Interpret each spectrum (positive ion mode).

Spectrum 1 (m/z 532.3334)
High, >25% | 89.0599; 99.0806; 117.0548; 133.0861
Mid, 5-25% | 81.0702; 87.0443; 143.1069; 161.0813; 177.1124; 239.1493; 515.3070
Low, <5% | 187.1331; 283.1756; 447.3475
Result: Likely formula C23H46O12 ([M+NH4]+, ion C23H50NO12+). Observed at 353 s.
Peak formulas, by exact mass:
  m/z 515.3070 C23H47O12+ (NH3 lost)
  m/z 239.1493 C10H23O6+
  m/z 187.1331 C10H19O3+
  m/z 177.1124 C8H17O4+
  m/z 161.0813 C7H13O4+
  m/z 143.1069 C8H15O2+
  m/z 133.0861 C6H13O3+
  m/z 117.0548 C5H9O3+
  m/z 99.0806 C6H11O+
  m/z 89.0599 C4H9O2+
  m/z 87.0443 C4H7O2+
  m/z 81.0702 C6H9+

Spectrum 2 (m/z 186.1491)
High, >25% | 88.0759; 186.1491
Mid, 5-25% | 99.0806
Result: Likely formula C10H19NO2 ([M+H]+, ion C10H20NO2+). Observed at 364 s.
Peak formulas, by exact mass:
  m/z 186.1491 C10H20NO2+ (precursor)
  m/z 99.0806 C6H11O+ (C4H9NO lost)
  m/z 88.0759 C4H10NO+ (C6H10O lost)

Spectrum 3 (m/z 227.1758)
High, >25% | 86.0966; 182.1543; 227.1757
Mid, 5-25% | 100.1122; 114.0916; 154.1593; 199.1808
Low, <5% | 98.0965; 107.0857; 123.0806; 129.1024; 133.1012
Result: The ion is C12H23N2O2+. Likely class: Carboxylic acids and derivatives. Observed at 348 s.
Peak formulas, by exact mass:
  m/z 227.1757 C12H23N2O2+ (precursor)
  m/z 199.1808 C11H23N2O+ (CO lost)
  m/z 182.1543 C11H20NO+ (CH3NO lost)
  m/z 154.1593 C10H20N+ (C2H3NO2 lost)
  m/z 129.1024 C6H13N2O+ (C6H10O lost)
  m/z 114.0916 C6H12NO+ (C6H11NO lost)
  m/z 100.1122 C6H14N+ (C6H9NO2 lost)
  m/z 98.0965 C6H12N+ (C6H11NO2 lost)
  m/z 86.0966 C5H12N+ (C7H11NO2 lost)

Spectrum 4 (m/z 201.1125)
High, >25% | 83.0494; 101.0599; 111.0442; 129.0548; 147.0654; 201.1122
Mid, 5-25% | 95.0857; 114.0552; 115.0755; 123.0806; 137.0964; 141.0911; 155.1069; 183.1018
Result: The ion is C10H17O4+. Observed at 370 s.
Peak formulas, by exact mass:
  m/z 201.1122 C10H17O4+ (precursor)
  m/z 183.1018 C10H15O3+ (H2O lost)
  m/z 155.1069 C9H15O2+ (CH2O2 lost)
  m/z 147.0654 C6H11O4+ (C4H6 lost)
  m/z 141.0911 C8H13O2+ (C2H4O2 lost)
  m/z 137.0964 C9H13O+ (CH2O2 + H2O lost)
  m/z 129.0548 C6H9O3+ (C4H8O lost)
  m/z 123.0806 C8H11O+ (C2H6O3 lost)
  m/z 115.0755 C6H11O2+ (C4H6O2 lost)
  m/z 111.0442 C6H7O2+ (C4H10O2 lost)
  m/z 101.0599 C5H9O2+ (C5H8O2 lost)
  m/z 95.0857 C7H11+ (C3H6O4 lost)
  m/z 83.0494 C5H7O+ (C5H10O3 lost)

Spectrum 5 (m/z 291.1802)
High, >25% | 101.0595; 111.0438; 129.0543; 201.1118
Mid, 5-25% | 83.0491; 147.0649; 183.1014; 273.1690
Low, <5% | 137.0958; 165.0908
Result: Likely formula C14H26O6 ([M+H]+, ion C14H27O6+). Likely class: Fatty Acyls. Observed at 356 s.
Peak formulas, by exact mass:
  m/z 201.1118 C10H17O4+ (C4H10O2 lost)
  m/z 147.0649 C6H11O4+ (C8H16O2 lost)
  m/z 129.0543 C6H9O3+ (C8H18O3 lost)
  m/z 111.0438 C6H7O2+ (C8H20O4 lost)
  m/z 101.0595 C5H9O2+ (C9H18O4 lost)
  m/z 83.0491 C5H7O+
Structure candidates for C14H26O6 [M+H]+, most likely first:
  AA-BD2 linear, O=C(CCCCC(=O)OCCCCO)OCCCCO 0.12
  bis(3-hydroxybutyl) hexanedioate, CC(O)CCOC(=O)CCCCC(=O)OCCC(C)O 0.06
  bis(3-hydroxy-2-methylpropyl) hexanedioate, CC(CO)COC(=O)CCCCC(=O)OCC(C)CO 0.03
  something else 0.79

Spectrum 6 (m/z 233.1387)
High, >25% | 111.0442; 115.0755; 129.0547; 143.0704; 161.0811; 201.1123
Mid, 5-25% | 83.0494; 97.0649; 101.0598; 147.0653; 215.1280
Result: Likely formula C11H20O5 ([M+H]+, ion C11H21O5+). Observed at 362 s.
Peak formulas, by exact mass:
  m/z 215.1280 C11H19O4+ (H2O lost)
  m/z 201.1123 C10H17O4+ (CH4O lost)
  m/z 161.0811 C7H13O4+ (C4H8O lost)
  m/z 147.0653 C6H11O4+ (C5H10O lost)
  m/z 143.0704 C7H11O3+ (C4H10O2 lost)
  m/z 129.0547 C6H9O3+ (C5H12O2 lost)
  m/z 115.0755 C6H11O2+ (C5H10O3 lost)
  m/z 111.0442 C6H7O2+ (C5H14O3 lost)
  m/z 101.0598 C5H9O2+ (C6H12O3 lost)
  m/z 97.0649 C6H9O+ (C5H12O4 lost)
  m/z 83.0494 C5H7O+ (C6H14O4 lost)
Structure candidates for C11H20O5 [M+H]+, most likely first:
  6-O-(4-hydroxybutyl) 1-O-methyl hexanedioate, COC(=O)CCCCC(=O)OCCCCO 0.24
  7-(4-hydroxybutoxy)-7-oxoheptanoic acid, O=C(O)CCCCCC(=O)OCCCCO 0.16
  neopentyl glycol adipate, CC(C)(CO)COC(=O)CCCCC(=O)O 0.03
  something else 0.57

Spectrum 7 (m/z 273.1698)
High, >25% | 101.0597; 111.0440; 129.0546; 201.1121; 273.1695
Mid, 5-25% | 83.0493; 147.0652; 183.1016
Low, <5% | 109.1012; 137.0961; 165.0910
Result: The ion is C14H25O5+. Observed at 356 s.
Peak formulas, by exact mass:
  m/z 273.1695 C14H25O5+ (precursor)
  m/z 201.1121 C10H17O4+ (C4H8O lost)
  m/z 183.1016 C10H15O3+ (C4H10O2 lost)
  m/z 147.0652 C6H11O4+ (C8H14O lost)
  m/z 129.0546 C6H9O3+ (C8H16O2 lost)
  m/z 111.0440 C6H7O2+ (C8H18O3 lost)
  m/z 101.0597 C5H9O2+ (C9H16O3 lost)
  m/z 83.0493 C5H7O+ (C9H18O4 lost)

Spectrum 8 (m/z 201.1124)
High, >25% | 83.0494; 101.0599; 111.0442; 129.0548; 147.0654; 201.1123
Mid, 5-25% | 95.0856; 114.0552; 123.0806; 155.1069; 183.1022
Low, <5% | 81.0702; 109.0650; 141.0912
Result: The ion is C10H17O4+. May be an in-source fragment. Observed at 363 s.
Peak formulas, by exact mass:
  m/z 201.1123 C10H17O4+ (precursor)
  m/z 183.1022 C10H15O3+ (H2O lost)
  m/z 155.1069 C9H15O2+ (CH2O2 lost)
  m/z 147.0654 C6H11O4+ (C4H6 lost)
  m/z 129.0548 C6H9O3+ (C4H8O lost)
  m/z 123.0806 C8H11O+ (C2H6O3 lost)
  m/z 111.0442 C6H7O2+ (C4H10O2 lost)
  m/z 101.0599 C5H9O2+ (C5H8O2 lost)
  m/z 95.0856 C7H11+ (C3H6O4 lost)
  m/z 83.0494 C5H7O+ (C5H10O3 lost)
  m/z 81.0702 C6H9+ (C4H8O4 lost)

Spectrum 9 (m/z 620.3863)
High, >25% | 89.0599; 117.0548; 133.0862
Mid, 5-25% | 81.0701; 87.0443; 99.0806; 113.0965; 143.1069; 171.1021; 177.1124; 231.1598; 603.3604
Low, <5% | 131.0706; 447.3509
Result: Likely formula C27H54O14 ([M+NH4]+, ion C27H58NO14+). Observed at 376 s.
Peak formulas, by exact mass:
  m/z 603.3604 C27H55O14+ (NH3 lost)
  m/z 231.1598 C12H23O4+
  m/z 177.1124 C8H17O4+
  m/z 171.1021 C9H15O3+
  m/z 143.1069 C8H15O2+
  m/z 133.0862 C6H13O3+
  m/z 131.0706 C6H11O3+
  m/z 117.0548 C5H9O3+
  m/z 113.0965 C7H13O+
  m/z 99.0806 C6H11O+
  m/z 89.0599 C4H9O2+
  m/z 87.0443 C4H7O2+
  m/z 81.0701 C6H9+

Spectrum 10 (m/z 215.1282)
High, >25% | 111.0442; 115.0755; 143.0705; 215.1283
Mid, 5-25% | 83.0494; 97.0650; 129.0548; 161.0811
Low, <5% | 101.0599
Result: The ion is C11H19O4+. Observed at 357 s.
Peak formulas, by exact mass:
  m/z 215.1283 C11H19O4+ (precursor)
  m/z 161.0811 C7H13O4+ (C4H6 lost)
  m/z 143.0705 C7H11O3+ (C4H8O lost)
  m/z 129.0548 C6H9O3+ (C5H10O lost)
  m/z 115.0755 C6H11O2+ (C5H8O2 lost)
  m/z 111.0442 C6H7O2+ (C5H12O2 lost)
  m/z 97.0650 C6H9O+ (C5H10O3 lost)
  m/z 83.0494 C5H7O+ (C6H12O3 lost)

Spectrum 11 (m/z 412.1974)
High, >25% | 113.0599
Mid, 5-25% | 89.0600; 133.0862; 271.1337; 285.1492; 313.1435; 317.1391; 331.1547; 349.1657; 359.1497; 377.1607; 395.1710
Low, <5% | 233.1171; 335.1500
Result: Likely formula C20H26O8 ([M+NH4]+, ion C20H30NO8+). Observed at 344 s.
Peak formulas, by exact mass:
  m/z 395.1710 C20H27O8+ (NH3 lost)
  m/z 377.1607 C20H25O7+ (H2O + NH3 lost)
  m/z 359.1497 C20H23O6+ (2 H2O + NH3 lost)
  m/z 349.1657 C19H25O6+ (CH5NO2 lost)
  m/z 335.1500 C18H23O6+ (C2H7NO2 lost)
  m/z 331.1547 C19H23O5+ (CH7NO3 lost)
  m/z 317.1391 C18H21O5+ (C2H9NO3 lost)
  m/z 313.1435 C19H21O4+ (CH9NO4 lost)
  m/z 285.1492 C18H21O3+ (C2H9NO5 lost)
  m/z 271.1337 C17H19O3+ (C3H11NO5 lost)
  m/z 233.1171 C14H17O3+ (C6H13NO5 lost)
  m/z 133.0862 C6H13O3+
  m/z 113.0599 C6H9O2+
  m/z 89.0600 C4H9O2+

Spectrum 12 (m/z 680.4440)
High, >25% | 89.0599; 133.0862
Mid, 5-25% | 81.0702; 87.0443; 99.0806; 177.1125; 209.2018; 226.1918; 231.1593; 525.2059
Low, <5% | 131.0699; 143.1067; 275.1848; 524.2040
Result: Likely formula C30H62O15 ([M+NH4]+, ion C30H66NO15+). Likely class: Organooxygen compounds. Observed at 343 s.
Peak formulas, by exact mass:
  m/z 275.1848 C14H27O5+
  m/z 231.1593 C12H23O4+
  m/z 177.1125 C8H17O4+
  m/z 143.1067 C8H15O2+
  m/z 133.0862 C6H13O3+
  m/z 131.0699 C6H11O3+
  m/z 99.0806 C6H11O+
  m/z 89.0599 C4H9O2+
  m/z 87.0443 C4H7O2+
  m/z 81.0702 C6H9+
Structure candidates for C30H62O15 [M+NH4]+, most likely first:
  CCC(COCCOCCOCCOCCO)(COCCOCCOCCOCCO)COCCOCCOCCOCCO (in silico) 0.10
  OCCOCCOCCOCCOCCOCCOCCCCOCCOCCOCCOCCOCCOCCOCCO 0.04
  something else 0.86

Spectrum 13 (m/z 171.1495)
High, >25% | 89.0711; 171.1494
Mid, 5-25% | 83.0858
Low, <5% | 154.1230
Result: Likely formula C9H18N2O ([M+H]+, ion C9H19N2O+). Observed at 345 s.
Peak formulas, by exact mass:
  m/z 171.1494 C9H19N2O+ (precursor)
  m/z 89.0711 C3H9N2O+ (C6H10 lost)
  m/z 83.0858 C6H11+ (C3H8N2O lost)
Structure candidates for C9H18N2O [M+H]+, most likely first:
  2-amino-N-cyclohexylpropanamide, CC(N)C(=O)NC1CCCCC1 0.07
  3-amino-N-cyclohexylpropanamide, NCCC(=O)NC1CCCCC1 0.05
  3-(cyclohexylamino)propanamide, NC(=O)CCNC1CCCCC1 0.04
  something else 0.84

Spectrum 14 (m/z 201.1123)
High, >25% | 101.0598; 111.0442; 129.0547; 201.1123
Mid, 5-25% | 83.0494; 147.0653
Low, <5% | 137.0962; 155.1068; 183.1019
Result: The ion is C10H17O4+. Observed at 357 s.
Peak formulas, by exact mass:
  m/z 201.1123 C10H17O4+ (precursor)
  m/z 147.0653 C6H11O4+ (C4H6 lost)
  m/z 129.0547 C6H9O3+ (C4H8O lost)
  m/z 111.0442 C6H7O2+ (C4H10O2 lost)
  m/z 101.0598 C5H9O2+ (C5H8O2 lost)
  m/z 83.0494 C5H7O+ (C5H10O3 lost)

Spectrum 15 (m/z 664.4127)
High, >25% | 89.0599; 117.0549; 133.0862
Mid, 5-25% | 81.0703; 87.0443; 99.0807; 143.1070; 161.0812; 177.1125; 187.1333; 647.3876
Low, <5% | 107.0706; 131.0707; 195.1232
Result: Likely formula C29H58O15 ([M+NH4]+, ion C29H62NO15+). Observed at 375 s.
Peak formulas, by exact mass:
  m/z 647.3876 C29H59O15+ (NH3 lost)
  m/z 187.1333 C10H19O3+
  m/z 177.1125 C8H17O4+
  m/z 161.0812 C7H13O4+
  m/z 143.1070 C8H15O2+
  m/z 133.0862 C6H13O3+
  m/z 131.0707 C6H11O3+
  m/z 117.0549 C5H9O3+
  m/z 99.0807 C6H11O+
  m/z 89.0599 C4H9O2+
  m/z 87.0443 C4H7O2+
  m/z 81.0703 C6H9+

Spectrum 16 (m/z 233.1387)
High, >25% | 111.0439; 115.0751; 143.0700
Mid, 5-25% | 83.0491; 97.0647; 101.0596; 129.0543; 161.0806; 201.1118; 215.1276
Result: Likely formula C11H20O5 ([M+H]+, ion C11H21O5+). Observed at 356 s.
Peak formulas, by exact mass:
  m/z 215.1276 C11H19O4+ (H2O lost)
  m/z 201.1118 C10H17O4+ (CH4O lost)
  m/z 161.0806 C7H13O4+ (C4H8O lost)
  m/z 143.0700 C7H11O3+ (C4H10O2 lost)
  m/z 129.0543 C6H9O3+ (C5H12O2 lost)
  m/z 115.0751 C6H11O2+ (C5H10O3 lost)
  m/z 111.0439 C6H7O2+ (C5H14O3 lost)
  m/z 101.0596 C5H9O2+ (C6H12O3 lost)
  m/z 97.0647 C6H9O+ (C5H12O4 lost)
  m/z 83.0491 C5H7O+ (C6H14O4 lost)
Structure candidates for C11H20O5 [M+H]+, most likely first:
  6-O-(4-hydroxybutyl) 1-O-methyl hexanedioate, COC(=O)CCCCC(=O)OCCCCO 0.24
  7-(4-hydroxybutoxy)-7-oxoheptanoic acid, O=C(O)CCCCCC(=O)OCCCCO 0.16
  neopentyl glycol adipate, CC(C)(CO)COC(=O)CCCCC(=O)O 0.03
  something else 0.57

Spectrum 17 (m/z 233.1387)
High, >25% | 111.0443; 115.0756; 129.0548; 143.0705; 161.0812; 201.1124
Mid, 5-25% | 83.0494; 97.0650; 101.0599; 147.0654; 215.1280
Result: Likely formula C11H20O5 ([M+H]+, ion C11H21O5+). Observed at 368 s.
Peak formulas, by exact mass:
  m/z 215.1280 C11H19O4+ (H2O lost)
  m/z 201.1124 C10H17O4+ (CH4O lost)
  m/z 161.0812 C7H13O4+ (C4H8O lost)
  m/z 147.0654 C6H11O4+ (C5H10O lost)
  m/z 143.0705 C7H11O3+ (C4H10O2 lost)
  m/z 129.0548 C6H9O3+ (C5H12O2 lost)
  m/z 115.0756 C6H11O2+ (C5H10O3 lost)
  m/z 111.0443 C6H7O2+ (C5H14O3 lost)
  m/z 101.0599 C5H9O2+ (C6H12O3 lost)
  m/z 97.0650 C6H9O+ (C5H12O4 lost)
  m/z 83.0494 C5H7O+ (C6H14O4 lost)
Structure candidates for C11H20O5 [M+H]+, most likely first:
  6-O-(4-hydroxybutyl) 1-O-methyl hexanedioate, COC(=O)CCCCC(=O)OCCCCO 0.24
  7-(4-hydroxybutoxy)-7-oxoheptanoic acid, O=C(O)CCCCCC(=O)OCCCCO 0.16
  neopentyl glycol adipate, CC(C)(CO)COC(=O)CCCCC(=O)O 0.03
  something else 0.57

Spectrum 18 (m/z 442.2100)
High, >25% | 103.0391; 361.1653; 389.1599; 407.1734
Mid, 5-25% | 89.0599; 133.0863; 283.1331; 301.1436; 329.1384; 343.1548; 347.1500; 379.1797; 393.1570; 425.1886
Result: Likely formula C21H28O9 ([M+NH4]+, ion C21H32NO9+). Observed at 346 s.
Peak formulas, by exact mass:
  m/z 389.1599 C21H25O7+ (2 H2O + NH3 lost)
  m/z 361.1653 C20H25O6+ (CH7NO3 lost)
  m/z 347.1500 C19H23O6+ (C2H9NO3 lost)
  m/z 343.1548 C20H23O5+ (CH9NO4 lost)
  m/z 329.1384 C19H21O5+ (C2H11NO4 lost)
  m/z 301.1436 C18H21O4+ (C3H11NO5 lost)
  m/z 283.1331 C18H19O3+ (C3H13NO6 lost)
  m/z 133.0863 C6H13O3+
  m/z 103.0391 C4H7O3+
  m/z 89.0599 C4H9O2+

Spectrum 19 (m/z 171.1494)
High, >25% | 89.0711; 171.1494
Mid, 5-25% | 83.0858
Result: Likely formula C9H18N2O ([M+H]+, ion C9H19N2O+). Observed at 351 s.
Peak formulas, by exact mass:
  m/z 171.1494 C9H19N2O+ (precursor)
  m/z 89.0711 C3H9N2O+ (C6H10 lost)
  m/z 83.0858 C6H11+ (C3H8N2O lost)

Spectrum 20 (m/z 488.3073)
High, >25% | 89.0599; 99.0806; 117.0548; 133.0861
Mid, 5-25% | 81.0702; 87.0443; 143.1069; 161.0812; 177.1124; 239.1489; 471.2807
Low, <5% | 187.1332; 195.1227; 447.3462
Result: Likely formula C21H42O11 ([M+NH4]+, ion C21H46NO11+). Observed at 345 s.
Peak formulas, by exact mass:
  m/z 471.2807 C21H43O11+ (NH3 lost)
  m/z 239.1489 C10H23O6+
  m/z 187.1332 C10H19O3+
  m/z 177.1124 C8H17O4+
  m/z 161.0812 C7H13O4+
  m/z 143.1069 C8H15O2+
  m/z 133.0861 C6H13O3+
  m/z 117.0548 C5H9O3+
  m/z 99.0806 C6H11O+
  m/z 89.0599 C4H9O2+
  m/z 87.0443 C4H7O2+
  m/z 81.0702 C6H9+

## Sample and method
Source given for the study: environmental samples
MS platform: Q Exactive
Extract: solid-phase extraction (PPL)
Material: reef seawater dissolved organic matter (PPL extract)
Setting: coral reef, Moorea
Dataset: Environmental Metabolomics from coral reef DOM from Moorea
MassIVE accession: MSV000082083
